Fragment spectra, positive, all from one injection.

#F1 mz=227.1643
- 55.0547  0.207 C4H7+
- 67.0546  0.208 C5H7+
- 71.0494  0.190 C4H7O+
- 79.0544  0.136 C6H7+
- 81.0700  0.199 C6H9+
- 85.0649  0.136 C5H9O+
- 93.0699  0.196 C7H9+
- 97.1012  0.453 C7H13+
- 99.0441  0.252 C5H7O2+
- 99.0805  0.156 C6H11O+
- 101.0598  0.159 C5H9O2+
- 107.0856  0.307 C8H11+
- 109.1013  1.000 C8H13+
- 121.1014  0.200 C9H13+
- 123.0807  0.389 C8H11O+
- 125.0964  0.826 C8H13O+
- 127.1120  0.296 C8H15O+
- 133.1015  0.347 C10H13+ (C3H10O3 lost)
- 135.0807  0.145
- 149.1326  0.130 C11H17+ (C2H6O3 lost)
- 151.1119  0.443 C10H15O+ (C3H8O2 lost)
- 153.0912  0.125 C9H13O2+ (C4H10O lost)
- 163.1116  0.130 C11H15O+ (C2H8O2 lost)
- 171.1016  0.132 C9H15O3+ (C4H8 lost)
- 173.1327  0.206 C13H17+ (3 H2O lost)
- 189.1125  0.238
- 191.1434  0.188 C13H19O+ (2 H2O lost)
- 209.1538  0.347 C13H21O2+ (H2O lost)
Call: Composition C13H23O3+; not identified further. Estimated probability 1.00. Observed at 175 s.

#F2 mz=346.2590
- 59.0496  0.134 C3H7O+
- 71.0494  0.163 C4H7O+
- 85.0649  0.152 C5H9O+
- 93.0699  0.152 C7H9+
- 105.0700  0.231 C8H9+
- 107.0856  0.302 C8H11+
- 109.1013  0.235 C8H13+
- 119.0857  0.134 C9H11+
- 123.0806  0.262 C8H11O+
- 125.0963  0.303 C8H13O+
- 127.1120  0.506 C8H15O+
- 133.1015  0.159 C10H13+
- 149.0962  0.137 C10H13O+
- 151.1119  0.223 C10H15O+
- 155.1068  0.398 C9H15O2+
- 165.1275  0.170 C11H17O+
- 169.1225  0.138 C10H17O2+
- 175.1484  0.326 C13H19+
- 189.1277  0.198 C13H17O+
- 193.1592  0.690
- 211.1695  0.932 C13H23O2+
- 212.1729  0.131
- 222.1125  0.224
- 257.1898  0.138 C18H25O+ (H11NO4 lost)
- 275.2006  0.403 C18H27O2+ (H9NO3 lost)
- 293.2111  0.491 C18H29O3+ (2 H2O + NH3 lost)
- 311.2217  1.000 C18H31O4+ (H2O + NH3 lost)
- 312.2251  0.216
Call: Likely formula C18H32O5 ([M+NH4]+, ion C18H36NO5+). Estimated probability 0.92. Observed at 211 s.

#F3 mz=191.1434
- 91.0543  0.053 C7H7+
- 93.0699  0.055 C7H9+ (C6H10O lost)
- 95.0856  0.052 C7H11+ (C6H8O lost)
- 105.0701  0.232 C8H9+ (C5H10O lost)
- 107.0857  0.150 C8H11+ (C5H8O lost)
- 109.0651  0.044 C7H9O+ (C6H10 lost)
- 109.1014  0.146 C8H13+ (C5H6O lost)
- 119.0858  0.148 C9H11+ (C4H8O lost)
- 121.1015  0.059 C9H13+ (C4H6O lost)
- 128.0195  0.067
- 131.0859  0.249 C10H11+ (C3H8O lost)
- 133.0650  0.061 C9H9O+ (C4H10 lost)
- 133.1016  1.000 C10H13+ (C3H6O lost)
- 134.1049  0.109
- 135.0809  0.098 C9H11O+ (C4H8 lost)
- 145.1015  0.116 C11H13+ (C2H6O lost)
- 147.0808  0.063 C10H11O+ (C3H8 lost)
- 147.1172  0.045 C11H15+ (C2H4O lost)
- 149.0963  0.150 C10H13O+ (C3H6 lost)
- 149.1327  0.140 C11H17+ (C2H2O lost)
- 158.1093  0.050
- 163.1118  0.043 C11H15O+ (C2H4 lost)
- 173.1328  0.281 C13H17+ (H2O lost)
- 174.1362  0.041
- 191.1434  0.134 precursor
Call: Composition C13H19O+; not identified further. Estimated probability 1.00. Observed at 182 s.

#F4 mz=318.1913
- 70.0654  0.195
- 71.0494  0.197 C4H7O+
- 85.0649  0.227 C5H9O+
- 95.0492  0.245 C6H7O+
- 95.0856  0.181 C7H11+
- 99.0441  0.399 C5H7O2+
- 101.0597  0.249 C5H9O2+
- 107.0857  0.174 C8H11+
- 109.0649  0.280 C7H9O+
- 111.0806  1.000 C7H11O+
- 116.0708  0.616
- 120.0811  0.304
- 123.0807  0.177 C8H11O+
- 125.0964  0.535 C8H13O+
- 127.1120  0.272 C8H15O+
- 139.0757  0.180 C8H11O2+
- 141.0914  0.258 C8H13O2+
- 149.0598  0.266 C9H9O2+
- 153.0911  0.213 C9H13O2+
- 155.1069  0.441 C9H15O2+
- 177.1024  0.184
- 221.1534  0.282 C14H21O2+ (CH7NO4 lost)
- 223.1326  0.264 C13H19O3+ (C2H9NO3 lost)
- 239.1642  0.471 C14H23O3+ (CH5NO3 lost)
- 247.1330  0.396 C15H19O3+ (H9NO3 lost)
- 257.1746  0.191 C14H25O4+ (CH3NO2 lost)
- 265.1435  0.552 C15H21O4+ (2 H2O + NH3 lost)
- 283.1542  0.300 C15H23O5+ (H2O + NH3 lost)
Call: Composition C15H28NO6+; not identified further. Estimated probability 0.99. Observed at 153 s.

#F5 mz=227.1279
- 55.0547  0.152 C4H7+
- 67.0546  0.183 C5H7+
- 71.0494  0.151 C4H7O+
- 79.0544  0.117 C6H7+
- 81.0700  0.166 C6H9+
- 85.0649  0.095 C5H9O+
- 93.0699  0.147 C7H9+
- 97.1013  0.386 C7H13+
- 99.0441  0.141 C5H7O2+
- 99.0805  0.094 C6H11O+
- 101.0598  0.111 C5H9O2+
- 107.0856  0.238 C8H11+
- 109.1013  0.522 C8H13+
- 121.1014  0.130 C9H13+
- 123.0807  0.266 C8H11O+
- 125.0964  0.648 C8H13O+
- 127.1120  0.162 C8H15O+
- 133.1014  0.134 C10H13+ (C2H6O4 lost)
- 135.0808  0.130 C9H11O+ (C3H8O3 lost)
- 140.1074  0.096
- 151.1118  0.221 C10H15O+ (C2H4O3 lost)
- 163.1118  0.094 C11H15O+ (CH2O2 + H2O lost)
- 171.1016  0.129 C9H15O3+ (C3H4O lost)
- 182.1179  0.188
- 189.1125  0.228 C9H17O4+ (C3H2 lost)
- 191.1433  0.091
- 209.1538  0.205
- 227.1278  1.000 precursor
Call: Composition C12H19O4+; not identified further. May be an in-source fragment. Estimated probability 0.99. Observed at 176 s.

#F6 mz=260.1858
- 71.0494  0.057 C4H7O+
- 99.0441  0.106 C5H7O2+
- 137.0965  0.246 C9H13O+
- 147.1171  0.043 C11H15+
- 149.0962  0.093 C10H13O+
- 165.1275  0.048 C11H17O+ (C2H9NO3 lost)
- 189.1277  0.107 C13H17O+ (H9NO3 lost)
- 207.1382  1.000 C13H19O2+ (2 H2O + NH3 lost)
- 208.1416  0.152
- 225.1486  0.534 C13H21O3+ (H2O + NH3 lost)
- 226.1519  0.078
Call: Likely formula C13H22O4 ([M+NH4]+, ion C13H26NO4+). Estimated probability 0.99. Observed at 178 s.

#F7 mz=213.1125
- 71.0494  0.188 C4H7O+
- 93.0699  0.369 C7H9+
- 95.0492  0.527 C6H7O+
- 95.0856  0.278 C7H11+
- 97.0649  0.147 C6H9O+
- 99.0441  0.540 C5H7O2+
- 107.0856  0.323 C8H11+
- 109.0649  0.126 C7H9O+
- 109.1013  0.138 C8H13+
- 111.0806  0.191 C7H11O+
- 119.0858  0.224 C9H11+ (C2H6O4 lost)
- 123.0442  0.146 C7H7O2+ (C4H10O2 lost)
- 133.1015  0.135 C10H13+ (CH4O4 lost)
- 135.0807  0.694 C9H11O+ (C2H6O3 lost)
- 135.1171  0.267 C10H15+ (CH2O4 lost)
- 136.0842  0.108
- 137.0965  0.325 C9H13O+ (C2H4O3 lost)
- 139.0757  0.111 C8H11O2+ (C3H6O2 lost)
- 149.0964  0.111 C10H13O+ (CH2O2 + H2O lost)
- 153.0911  0.337 C9H13O2+ (C2H4O2 lost)
- 155.1068  0.269 C9H15O2+ (C2H2O2 lost)
- 159.1169  0.213
- 163.0754  0.545 C10H11O2+ (CH6O2 lost)
- 169.0861  0.179 C9H13O3+ (C2H4O lost)
- 177.1275  0.202
- 181.0861  1.000 C10H13O3+ (CH4O lost)
- 182.0896  0.107
- 195.1021  0.268 C11H15O3+ (H2O lost)
Call: Composition C11H17O4+; not identified further. Estimated probability 1.00. Observed at 153 s.

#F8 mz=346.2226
- 71.0494  0.349 C4H7O+
- 93.0699  0.424 C7H9+
- 95.0492  0.399 C6H7O+
- 95.0855  0.387 C7H11+
- 97.0649  0.336 C6H9O+
- 99.0441  0.708 C5H7O2+
- 101.0598  0.487 C5H9O2+
- 107.0856  0.534 C8H11+
- 109.0649  0.488 C7H9O+
- 111.0806  0.379 C7H11O+
- 121.1014  0.342 C9H13+
- 123.0806  0.522 C8H11O+
- 125.0600  0.448 C7H9O2+
- 125.0964  0.634 C8H13O+
- 127.0756  0.461 C7H11O2+
- 127.1118  0.324 C8H15O+
- 143.1069  0.487 C8H15O2+
- 145.1015  0.291 C11H13+
- 151.0755  0.377 C9H11O2+
- 153.0911  0.607 C9H13O2+
- 163.1118  0.327 C11H15O+
- 167.1069  0.294 C10H15O2+
- 169.0860  0.310 C9H13O3+
- 171.1018  0.308 C9H15O3+
- 183.1021  0.366 C10H15O3+
- 209.1175  0.634
- 293.1750  1.000 C17H25O4+ (2 H2O + NH3 lost)
- 311.1858  0.521 C17H27O5+ (H2O + NH3 lost)
Call: Likely formula C17H28O6 ([M+NH4]+, ion C17H32NO6+). Estimated probability 0.95. Observed at 176 s.

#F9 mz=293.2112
- 71.0494  0.478 C4H7O+
- 81.0700  0.491 C6H9+
- 85.0648  0.349 C5H9O+
- 93.0700  0.578 C7H9+
- 95.0855  0.540 C7H11+
- 99.0442  0.498 C5H7O2+
- 99.0805  0.375 C6H11O+
- 105.0699  0.631 C8H9+
- 107.0856  1.000 C8H11+
- 109.0649  0.365 C7H9O+
- 109.1013  0.423 C8H13+
- 119.0857  0.490 C9H11+
- 121.1015  0.409 C9H13+
- 123.0806  0.590 C8H11O+
- 125.0964  0.768 C8H13O+
- 127.1120  0.893 C8H15O+
- 133.1014  0.528 C10H13+
- 145.1014  0.353 C11H13+
- 147.1171  0.418 C11H15+
- 149.0962  0.401 C10H13O+
- 151.1119  0.460 C10H15O+
- 155.1068  0.487 C9H15O2+
- 175.1484  0.421 C13H19+
- 189.1277  0.406 C13H17O+
- 193.1591  0.653 C13H21O+
- 209.1175  0.378 C12H17O3+ (C6H12 lost)
- 275.2007  0.530 C18H27O2+ (H2O lost)
- 293.2102  0.436 precursor
Call: Composition C18H29O3+; not identified further. Estimated probability 1.00. Observed at 208 s.

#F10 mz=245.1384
- 67.0546  0.075 C5H7+
- 69.0702  0.081 C5H9+
- 79.0544  0.133 C6H7+
- 81.0700  0.148 C6H9+
- 93.0699  0.165 C7H9+
- 95.0855  0.094 C7H11+
- 97.0649  0.050 C6H9O+
- 107.0493  0.070 C7H7O+
- 107.0856  0.097 C8H11+
- 111.1170  0.103 C8H15+
- 119.0858  0.098 C9H11+
- 121.1014  0.678 C9H13+
- 122.1047  0.070
- 131.0859  0.062 C10H11+
- 135.1171  0.256 C10H15+
- 139.1121  0.325 C9H15O+
- 145.1014  0.187 C11H13+
- 149.0963  0.073 C10H13O+ (C2H8O4 lost)
- 163.1117  0.442 C11H15O+ (CH6O4 lost)
- 164.1152  0.055
- 173.0963  0.051 C12H13O+ (H8O4 lost)
- 181.1225  0.144 C11H17O2+ (CH2O2 + H2O lost)
- 185.1176  0.199 C10H17O3+ (C2H4O2 lost)
- 191.1070  0.064 C12H15O2+ (3 H2O lost)
- 209.1176  0.071 C12H17O3+ (2 H2O lost)
- 227.1278  0.434 C12H19O4+ (H2O lost)
- 228.1313  0.069
- 245.1384  1.000 precursor
Call: Composition C12H21O5+; not identified further. Estimated probability 1.00. Observed at 187 s.

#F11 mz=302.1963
- 95.0856  0.040 C7H11+
- 97.0649  0.061 C6H9O+
- 99.0441  0.107 C5H7O2+
- 101.0599  0.058 C5H9O2+
- 107.0857  0.055 C8H11+
- 111.0807  0.041 C7H11O+
- 121.1014  0.075 C9H13+
- 123.0807  0.079 C8H11O+
- 125.0599  0.041 C7H9O2+
- 139.1122  0.047 C9H15O+
- 149.0963  0.068 C10H13O+
- 163.1118  0.056 C11H15O+
- 167.1068  0.123 C10H15O2+
- 189.1278  0.056 C13H17O+
- 191.1071  0.089 C12H15O2+
- 197.1179  0.042 C11H17O3+
- 207.1385  0.048 C13H19O2+ (C2H9NO3 lost)
- 209.1176  0.748 C12H17O3+ (C3H11NO2 lost)
- 210.1209  0.103
- 231.1381  0.065 C15H19O2+ (H9NO3 lost)
- 249.1487  0.239 C15H21O3+ (2 H2O + NH3 lost)
- 250.1521  0.040
- 251.1644  0.083
- 267.1592  1.000 C15H23O4+ (H2O + NH3 lost)
- 268.1626  0.194
Call: Likely formula C15H24O5 ([M+NH4]+, ion C15H28NO5+). Estimated probability 0.99. Observed at 178 s.

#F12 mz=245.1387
- 119.0858  0.072 C9H11+
- 121.1014  1.000 C9H13+
- 122.1047  0.099
- 123.0806  0.083 C8H11O+
- 149.0963  0.051 C10H13O+ (C2H8O4 lost)
- 163.1117  0.211 C11H15O+ (CH6O4 lost)
- 169.0860  0.198 C9H13O3+ (C3H8O2 lost)
- 181.1225  0.183 C11H17O2+ (CH2O2 + H2O lost)
- 183.1019  0.102 C10H15O3+ (C2H6O2 lost)
- 191.1070  0.257 C12H15O2+ (3 H2O lost)
- 192.1103  0.041
- 209.1175  0.103 C12H17O3+ (2 H2O lost)
- 209.1539  0.052
- 211.0967  0.061 C11H15O4+ (CH6O lost)
- 227.1278  0.180 C12H19O4+ (H2O lost)
- 229.1070  0.123 C11H17O5+ (CH4 lost)
Call: Likely formula C12H20O5 ([M+H]+, ion C12H21O5+). Estimated probability 0.96. Observed at 155 s.

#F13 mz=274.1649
- 69.0702  0.186 C5H9+
- 95.0492  0.438 C6H7O+
- 95.0855  0.275 C7H11+
- 97.0649  0.347 C6H9O+
- 99.0441  0.451 C5H7O2+
- 101.0598  0.398 C5H9O2+
- 107.0857  0.215 C8H11+
- 109.0649  0.200 C7H9O+
- 111.0806  0.299 C7H11O+
- 119.0858  0.227 C9H11+
- 123.0807  0.203 C8H11O+
- 125.0600  0.208 C7H9O2+
- 125.0964  0.204 C8H13O+
- 133.1015  0.408 C10H13+
- 137.0966  0.194 C9H13O+
- 142.0866  0.688
- 153.0912  0.206 C9H13O2+
- 159.1167  0.188 C12H15+
- 160.0969  0.755 C7H14NO3+
- 193.1229  0.208 C12H17O2+ (CH7NO3 lost)
- 209.1174  0.197 C12H17O3+ (CH7NO2 lost)
- 211.1331  0.270 C12H19O3+ (CH5NO2 lost)
- 215.1278  1.000 C11H19O4+ (C2H5NO lost)
- 221.1173  0.343 C13H17O3+ (2 H2O + NH3 lost)
- 223.1330  0.192
- 238.1804  0.246
- 239.1278  0.625 C13H19O4+ (H2O + NH3 lost)
- 257.1392  0.190 C13H21O5+ (NH3 lost)
Call: Composition C13H24NO5+; not identified further. Estimated probability 0.98. Observed at 156 s.

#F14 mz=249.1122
- 59.0497  0.029 C3H7O+
- 93.0699  0.043 C7H9+
- 99.0441  0.025 C5H7O2+
- 105.0700  0.038 C8H9+
- 107.0857  0.032 C8H11+
- 109.0650  0.031 C7H9O+
- 129.0701  0.063 C10H9+
- 131.0859  0.128 C10H11+
- 133.1015  0.054 C10H13+
- 143.0859  0.028 C11H11+
- 145.1015  0.037 C11H13+
- 151.1118  0.027 C10H15O+ (C4H2O3 lost)
- 157.0649  0.042 C11H9O+ (C3H8O3 lost)
- 159.0805  0.237 C11H11O+ (C3H6O3 lost)
- 160.0836  0.032
- 161.0961  0.066 C11H13O+ (C3H4O3 lost)
- 163.1117  0.030 C11H15O+ (C3H2O3 lost)
- 171.0809  0.044 C12H11O+ (C2H6O3 lost)
- 187.0758  0.168 C12H11O2+ (C2H6O2 lost)
- 189.0915  0.102 C12H13O2+ (C2H4O2 lost)
- 189.1278  0.045
- 199.0760  0.028 C13H11O2+ (CH6O2 lost)
- 204.0785  0.093 C12H12O3+•
- 216.0783  0.029 C13H12O3+•
- 221.1175  0.030 C13H17O3+ (CO lost)
- 231.1018  0.065 C14H15O3+ (H2O lost)
- 231.1380  0.045
- 249.1122  1.000 precursor
Call: Composition C14H17O4+; not identified further. Estimated probability 1.00. Observed at 170 s.

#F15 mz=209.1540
- 55.0184  0.257 C3H3O+
- 71.0495  0.579 C4H7O+
- 85.0649  0.199 C5H9O+
- 93.0699  0.343 C7H9+
- 95.0856  0.286 C7H11+
- 99.0441  0.278 C5H7O2+
- 105.0336  0.179 C7H5O+
- 105.0700  0.600 C8H9+
- 107.0857  0.394 C8H11+
- 109.0650  0.225 C7H9O+
- 109.1014  0.227 C8H13+
- 119.0858  1.000 C9H11+ (C4H10O2 lost)
- 121.0650  0.247 C8H9O+ (C5H12O lost)
- 121.1014  0.329 C9H13+ (C4H8O2 lost)
- 123.0807  0.521 C8H11O+ (C5H10O lost)
- 124.0760  0.289
- 125.0964  0.222 C8H13O+ (C5H8O lost)
- 131.0859  0.560 C10H11+ (C3H10O2 lost)
- 133.1015  0.904 C10H13+ (C3H8O2 lost)
- 135.0807  0.243 C9H11O+ (C4H10O lost)
- 149.0599  0.677
- 149.0964  0.245 C10H13O+ (C3H8O lost)
- 149.1326  0.243 C11H17+ (C2H4O2 lost)
- 151.1119  0.638 C10H15O+ (C3H6O lost)
- 173.1328  0.538 C13H17+ (2 H2O lost)
- 177.0548  0.282
- 179.0705  0.173
- 191.1435  0.236 C13H19O+ (H2O lost)
Call: Composition C13H21O2+; not identified further. Estimated probability 1.00. Observed at 181 s.

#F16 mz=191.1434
- 69.0702  0.092 C5H9+
- 81.0700  0.104 C6H9+
- 83.0856  0.094 C6H11+
- 91.0542  0.076 C7H7+
- 93.0699  0.161 C7H9+ (C6H10O lost)
- 95.0492  0.092 C6H7O+ (C7H12 lost)
- 95.0856  0.155 C7H11+ (C6H8O lost)
- 99.0805  0.078 C6H11O+ (C7H8 lost)
- 105.0701  0.264 C8H9+ (C5H10O lost)
- 107.0856  0.245 C8H11+ (C5H8O lost)
- 109.0649  0.127 C7H9O+ (C6H10 lost)
- 109.1014  0.230 C8H13+ (C5H6O lost)
- 119.0858  0.260 C9H11+ (C4H8O lost)
- 121.0650  0.085 C8H9O+ (C5H10 lost)
- 121.1013  0.128 C9H13+ (C4H6O lost)
- 128.0196  0.098
- 131.0859  0.308 C10H11+ (C3H8O lost)
- 133.1015  0.800 C10H13+ (C3H6O lost)
- 134.1049  0.077
- 135.0808  0.541 C9H11O+ (C4H8 lost)
- 145.1014  0.212 C11H13+ (C2H6O lost)
- 147.0806  0.092 C10H11O+ (C3H8 lost)
- 147.1171  0.260 C11H15+ (C2H4O lost)
- 149.0965  0.121 C10H13O+ (C3H6 lost)
- 149.1327  0.237 C11H17+ (C2H2O lost)
- 173.1328  0.532 C13H17+ (H2O lost)
- 174.1357  0.087
- 191.1434  1.000 precursor
Call: Composition C13H19O+; not identified further. Estimated probability 1.00. Observed at 168 s.

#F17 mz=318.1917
- 59.0496  0.054 C3H7O+
- 71.0494  0.192 C4H7O+
- 83.0493  0.057 C5H7O+
- 93.0700  0.043 C7H9+
- 95.0856  0.054 C7H11+
- 99.0441  1.000 C5H7O2+
- 100.0475  0.064
- 101.0598  0.078 C5H9O2+
- 123.0806  0.066 C8H11O+
- 125.0600  0.074 C7H9O2+
- 133.0652  0.062 C9H9O+
- 137.0965  0.079 C9H13O+
- 155.1068  0.049 C9H15O2+
- 165.0912  0.176 C10H13O2+
- 183.1020  0.212 C10H15O3+
- 283.1541  0.367 C15H23O5+ (H2O + NH3 lost)
- 284.1575  0.078
Call: Likely formula C15H24O6 ([M+NH4]+, ion C15H28NO6+). Estimated probability 0.94. Observed at 180 s.

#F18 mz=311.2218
- 71.0495  0.524 C4H7O+
- 81.0700  0.391 C6H9+
- 83.0857  0.380 C6H11+
- 93.0700  0.664 C7H9+
- 95.0856  0.532 C7H11+
- 99.0441  0.667 C5H7O2+
- 99.0805  0.602 C6H11O+
- 105.0701  0.450 C8H9+
- 107.0857  0.876 C8H11+
- 109.0649  0.412 C7H9O+
- 109.1014  0.512 C8H13+
- 111.0806  0.511 C7H11O+
- 119.0858  0.562 C9H11+
- 121.1014  0.428 C9H13+
- 123.0807  0.586 C8H11O+
- 125.0964  1.000 C8H13O+
- 127.0757  0.375 C7H11O2+
- 127.1120  0.777 C8H15O+
- 133.1015  0.412 C10H13+
- 137.0966  0.388 C9H13O+
- 145.1015  0.375 C11H13+
- 147.1171  0.530 C11H15+
- 149.0965  0.410 C10H13O+
- 151.1119  0.423 C10H15O+
- 155.1069  0.547 C9H15O2+
- 175.1485  0.422 C13H19+
- 225.1123  0.369 C12H17O4+ (C6H14 lost)
- 275.2007  0.532 C18H27O2+ (2 H2O lost)
Call: Composition C18H31O4+; not identified further. Estimated probability 1.00. Observed at 198 s.

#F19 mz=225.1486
- 71.0494  0.224 C4H7O+
- 81.0700  0.124 C6H9+
- 93.0700  0.133 C7H9+
- 95.0856  0.088 C7H11+
- 97.0649  0.104 C6H9O+
- 99.0441  0.481 C5H7O2+
- 99.0805  0.091 C6H11O+
- 105.0700  0.088 C8H9+
- 107.0857  0.127 C8H11+
- 109.0650  0.130 C7H9O+
- 109.1014  0.202 C8H13+
- 119.0858  0.131 C9H11+
- 121.1014  0.170 C9H13+
- 123.0806  0.146 C8H11O+
- 125.0964  0.122 C8H13O+
- 133.1015  0.090 C10H13+ (C3H8O3 lost)
- 137.0965  0.296 C9H13O+ (C4H8O2 lost)
- 139.1120  0.100 C9H15O+ (C4H6O2 lost)
- 147.1172  0.118 C11H15+ (C2H6O3 lost)
- 149.0963  0.344 C10H13O+ (C3H8O2 lost)
- 151.1119  0.088 C10H15O+ (C3H6O2 lost)
- 165.1276  0.152 C11H17O+ (C2H4O2 lost)
- 167.1068  0.250 C10H15O2+ (C3H6O lost)
- 182.1180  0.085
- 189.1278  0.160 C13H17O+ (2 H2O lost)
- 207.1383  1.000 C13H19O2+ (H2O lost)
- 208.1417  0.154
- 225.1485  0.128 precursor
Call: Composition C13H21O3+; not identified further. Estimated probability 1.00. Observed at 177 s.

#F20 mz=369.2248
- 70.0654  0.047 C4H8N+
- 72.0810  0.023 C4H10N+
- 81.0700  0.018 C6H9+
- 84.0809  0.055 C5H10N+
- 85.0648  0.017 C5H9O+
- 86.0965  0.035 C5H12N+
- 89.0597  0.020
- 95.0491  0.032 C6H7O+
- 99.0442  0.027 C5H7O2+
- 101.0597  0.021 C5H9O2+
- 107.0855  0.021 C8H11+
- 109.0649  0.025 C7H9O+
- 116.0707  0.044 C5H10NO2+
- 120.0812  0.017 C8H10N+
- 121.0651  0.017 C8H9O+
- 123.0806  0.023 C8H11O+
- 124.0760  0.019 C7H10NO+
- 125.0962  0.022 C8H13O+
- 126.0916  0.025 C7H12NO+
- 129.1024  0.026 C6H13N2O+
- 133.0862  0.019
- 135.0806  0.021 C9H11O+
- 137.0964  0.018 C9H13O+
- 144.1022  0.017 C7H14NO2+
- 158.1175  0.043 C8H16NO2+
- 351.1783  0.035
- 351.2149  0.120 C16H27N6O3+ (H2O lost)
- 369.2245  1.000 precursor
Call: Formula C16H28N6O4 ([M+H]+), rings plus double bonds: 6. No structure assigned. Observed at 151 s.

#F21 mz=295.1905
- 81.0701  0.297 C6H9+
- 93.0700  0.293 C7H9+
- 95.0856  0.324 C7H11+
- 99.0441  0.222 C5H7O2+
- 101.0598  0.310 C5H9O2+
- 107.0857  0.312 C8H11+
- 109.0650  0.228 C7H9O+
- 109.1014  0.360 C8H13+
- 111.0806  0.329 C7H11O+
- 121.1014  0.299 C9H13+
- 123.0807  0.236 C8H11O+
- 125.0600  0.394 C7H9O2+
- 125.0964  0.561 C8H13O+
- 133.1015  0.378 C10H13+
- 135.0808  0.222 C9H11O+
- 139.0757  0.309 C8H11O2+
- 139.1122  0.225 C9H15O+
- 149.0963  0.481 C10H13O+
- 151.1120  0.521 C10H15O+
- 153.0912  0.605 C9H13O2+
- 165.0912  0.445 C10H13O2+
- 167.1068  0.881 C10H15O2+
- 183.1020  1.000 C10H15O3+
- 195.1022  0.963 C11H15O3+
- 209.1176  0.411 C12H17O3+ (C5H10O lost)
- 213.1125  0.232 C11H17O4+ (C6H10 lost)
- 277.1800  0.431 C17H25O3+ (H2O lost)
- 295.1906  0.400 precursor
Call: Composition C17H27O4+; not identified further. Estimated probability 0.99. Observed at 201 s.

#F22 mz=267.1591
- 93.0699  0.146 C7H9+
- 95.0856  0.139 C7H11+
- 97.0649  0.136 C6H9O+
- 99.0441  0.461 C5H7O2+
- 101.0598  0.133 C5H9O2+
- 107.0857  0.187 C8H11+
- 109.0650  0.133 C7H9O+
- 111.0806  0.136 C7H11O+
- 121.1015  0.154 C9H13+
- 123.0806  0.223 C8H11O+
- 125.0600  0.243 C7H9O2+
- 127.0756  0.138 C7H11O2+
- 141.0914  0.123 C8H13O2+
- 145.1015  0.149 C11H13+
- 149.0963  0.254 C10H13O+
- 163.1117  0.127 C11H15O+
- 167.1068  0.325 C10H15O2+
- 173.0964  0.132 C12H13O+ (C3H10O3 lost)
- 181.1227  0.126 C11H17O2+ (C4H6O2 lost)
- 189.1277  0.271 C13H17O+ (C2H6O3 lost)
- 191.1070  0.259 C12H15O2+ (C3H8O2 lost)
- 207.1382  0.176 C13H19O2+ (C2H4O2 lost)
- 209.1175  1.000 C12H17O3+ (C3H6O lost)
- 227.0592  0.143
- 231.1381  0.251 C15H19O2+ (2 H2O lost)
- 245.0697  0.277
- 249.1485  0.503 C15H21O3+ (H2O lost)
- 267.1587  0.275 precursor
Call: Composition C15H23O4+; not identified further. Estimated probability 1.00. Observed at 184 s.

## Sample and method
Organism or sample type: Homo sapiens
MS platform: Q Exactive
Study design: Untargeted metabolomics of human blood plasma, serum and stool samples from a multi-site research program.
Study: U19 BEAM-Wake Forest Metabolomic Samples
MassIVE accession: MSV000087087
